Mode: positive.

Spectrum(title="F1", prec_mz=421.1495, charge="1+", collision_energy=27.5, mz=[149.023,121.065,103.055,93.071,91.055,53.040], h=[2,100,7,10,7,2], label=["","C8H9O+","C8H7+","C7H9+","C7H7+",""])
Call: C21H25O9+; most likely C21H24O9 as [M+H]+. No structure assigned.
Chance of each structure for C21H24O9 [M+H]+: COC(=O)C1=COC(COC(C)=O)C(C=O)C1CC(=O)OCCc1ccc(O)cc1 0.24 | none of these 0.76

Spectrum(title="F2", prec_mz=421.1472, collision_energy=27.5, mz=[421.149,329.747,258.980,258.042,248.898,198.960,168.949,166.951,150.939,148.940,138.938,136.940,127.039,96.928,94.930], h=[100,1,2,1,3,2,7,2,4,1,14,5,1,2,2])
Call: Unassigned.

Spectrum(title="F3", prec_mz=421.1495, charge="1+", collision_energy=27.5, mz=[121.065,103.055,95.050,93.070,91.055], h=[100,6,2,9,6], label=["C8H9O+","C8H7+","","C7H9+","C7H7+"])
Call: C21H25O9+; most likely C21H24O9 as [M+H]+. No structure assigned.
Chance of each structure for C21H24O9 [M+H]+: COC(=O)C1=COC(COC(C)=O)C(C=O)C1CC(=O)OCCc1ccc(O)cc1 0.24 | none of these 0.76

Spectrum(title="F4", prec_mz=421.1496, charge="1+", collision_energy=27.5, mz=[149.023,121.065,103.055,93.071,91.055,53.040], h=[2,100,7,9,6,2], label=["","C8H9O+","C8H7+","C7H9+","C7H7+",""])
Call: C21H25O9+; most likely C21H24O9 as [M+H]+. No structure assigned.
Chance of each structure for C21H24O9 [M+H]+: COC(=O)C1=COC(COC(C)=O)C(C=O)C1CC(=O)OCCc1ccc(O)cc1 0.24 | none of these 0.76

Spectrum(title="F5", prec_mz=420.1655, charge="1+", collision_energy=27.5, mz=[420.166,388.139,346.129,284.113,252.087,224.092,210.076,196.097,192.066,180.066,166.050,164.070,152.071,148.039,146.081,138.063,137.060,121.028,120.053,120.045,119.050,114.056,109.065,97.029,96.045,92.058,91.055], h=[5,8,17,3,50,100,63,2,10,23,4,4,7,3,2,13,80,3,2,2,18,6,2,2,2,3,31], label=["precursor","C20H22NO7+","C18H20NO6+","","C12H14NO5+","C11H14NO4+","C10H12NO4+","","C10H10NO3+","C9H10NO3+","C8H8NO3+","","C8H10NO2+","","","","C8H9O2+","","","","C8H7O+","C5H8NO2+","","","","","C7H7+"])
Call: C21H26NO8+; most likely C21H25NO8 as [M+H]+. No structure assigned.

Spectrum(title="F6", prec_mz=420.1655, charge="1+", collision_energy=27.5, mz=[388.139,346.129,284.113,252.087,224.092,210.076,192.066,181.049,180.066,166.050,164.070,152.071,151.063,148.039,138.063,137.060,135.044,121.065,121.029,120.053,119.050,114.055,109.065,96.045,92.058,91.055,65.039], h=[9,16,2,44,100,56,9,2,21,4,3,5,2,2,17,77,2,2,3,2,16,5,2,3,5,33,2], label=["C20H22NO7+","C18H20NO6+","","C12H14NO5+","C11H14NO4+","C10H12NO4+","C10H10NO3+","","C9H10NO3+","C8H8NO3+","","C8H10NO2+","","","","C8H9O2+","","","","","C8H7O+","C5H8NO2+","","","","C7H7+",""])
Call: C21H26NO8+; most likely C21H25NO8 as [M+H]+. No structure assigned.

Spectrum(title="F7", prec_mz=421.1496, charge="1+", collision_energy=27.5, mz=[149.024,121.065,103.055,93.071,91.055], h=[3,100,8,10,6], label=["","C8H9O+","C8H7+","C7H9+","C7H7+"])
Call: C21H25O9+; most likely C21H24O9 as [M+H]+. No structure assigned.
Chance of each structure for C21H24O9 [M+H]+: COC(=O)C1=COC(COC(C)=O)C(C=O)C1CC(=O)OCCc1ccc(O)cc1 0.24 | none of these 0.76

Spectrum(title="F8", prec_mz=417.1546, charge="1+", collision_energy=27.5, mz=[417.154,387.144,235.097,233.081,205.086,191.070,181.050,173.060,167.070,163.075,155.061,152.047,148.052,145.065,131.049,124.052,123.044,117.070,115.055,107.050,103.055,79.055,78.047,65.039], h=[36,13,4,7,3,12,41,13,100,3,3,2,2,8,3,3,7,5,4,6,5,3,3,3], label=["precursor","C21H23O7+","","C13H13O4+","","C11H11O3+","C9H9O4+","C11H9O2+","C9H11O3+","","","","","C10H9O+","","","C7H7O2+","C9H9+","","C7H7O+","C8H7+","","",""])
Call: The ion is C22H25O8+.
Chance of each structure for C22H26O9 [M+H-H2O]+: Ciwujiatone, COc1cc(C(=O)C2COC(c3cc(OC)c(O)c(OC)c3)C2CO)cc(OC)c1O 0.34 | none of these 0.66

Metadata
Study organism: Osmanthus fragrans
Acquired on: Q Exactive
Project: Reference metabolome of Osmanthus fragrans, several tissues, redundant spectra removed
